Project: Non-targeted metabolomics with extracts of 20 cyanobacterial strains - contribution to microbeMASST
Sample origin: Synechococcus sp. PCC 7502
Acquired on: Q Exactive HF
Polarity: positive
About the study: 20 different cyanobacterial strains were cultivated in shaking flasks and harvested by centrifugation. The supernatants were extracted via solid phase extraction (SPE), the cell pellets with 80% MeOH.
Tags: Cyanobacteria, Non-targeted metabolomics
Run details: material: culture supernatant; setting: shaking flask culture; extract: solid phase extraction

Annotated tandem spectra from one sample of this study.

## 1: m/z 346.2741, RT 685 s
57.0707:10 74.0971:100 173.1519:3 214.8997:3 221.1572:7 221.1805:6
The ion is C22H36NO2+.
Peak formulas, by exact mass: 74.0971 C4H12N+ | 57.0707 C4H9+

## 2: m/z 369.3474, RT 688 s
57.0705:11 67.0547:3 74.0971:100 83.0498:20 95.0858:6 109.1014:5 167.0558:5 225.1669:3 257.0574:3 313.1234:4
The ion is C22H45N2O2+.
Peak formulas, by exact mass: 109.1014 C8H13+ | 95.0858 C7H11+ | 83.0498 C5H7O+ | 74.0971 C4H12N+ | 57.0705 C4H9+

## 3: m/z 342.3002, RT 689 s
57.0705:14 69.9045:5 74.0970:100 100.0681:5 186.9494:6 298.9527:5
The ion is C20H40NO3+.
Peak formulas, by exact mass: 74.0970 C4H12N+ | 57.0705 C4H9+

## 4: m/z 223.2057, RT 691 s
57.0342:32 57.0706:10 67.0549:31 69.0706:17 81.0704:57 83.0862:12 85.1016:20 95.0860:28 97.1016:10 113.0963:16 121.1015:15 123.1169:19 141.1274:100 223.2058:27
Ion C15H27O+, likely [M+H]+ of C15H26O; structure open.
Peak formulas, by exact mass: 223.2058 precursor | 141.1274 C9H17O+ (C6H10 lost) | 123.1169 C9H15+ (C6H12O lost) | 121.1015 C9H13+ (C6H14O lost) | 113.0963 C7H13O+ (C8H14 lost) | 97.1016 C7H13+ (C8H14O lost) | 95.0860 C7H11+ (C8H16O lost) | 85.1016 C6H13+ (C9H14O lost) | 83.0862 C6H11+ (C9H16O lost) | 81.0704 C6H9+ (C9H18O lost) | 69.0706 C5H9+ (C10H18O lost) | 67.0549 C5H7+ (C10H20O lost) | 57.0706 C4H9+ (C11H18O lost) | 57.0342 C3H5O+ (C12H22 lost)

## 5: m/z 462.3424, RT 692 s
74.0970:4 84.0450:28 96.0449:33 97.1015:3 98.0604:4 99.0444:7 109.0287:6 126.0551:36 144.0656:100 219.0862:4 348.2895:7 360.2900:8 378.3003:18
Ion C24H48NO7+, likely [M+H]+ of C24H47NO7; structure open.
Peak formulas, by exact mass: 360.2900 C23H38NO2+ (CH10O5 lost) | 219.0862 C9H15O6+ | 144.0656 C6H10NO3+ | 126.0551 C6H8NO2+ | 109.0287 C6H5O2+ | 99.0444 C5H7O2+ | 98.0604 C5H8NO+ | 96.0449 C5H6NO+ | 84.0450 C4H6NO+ | 74.0970 C4H12N+
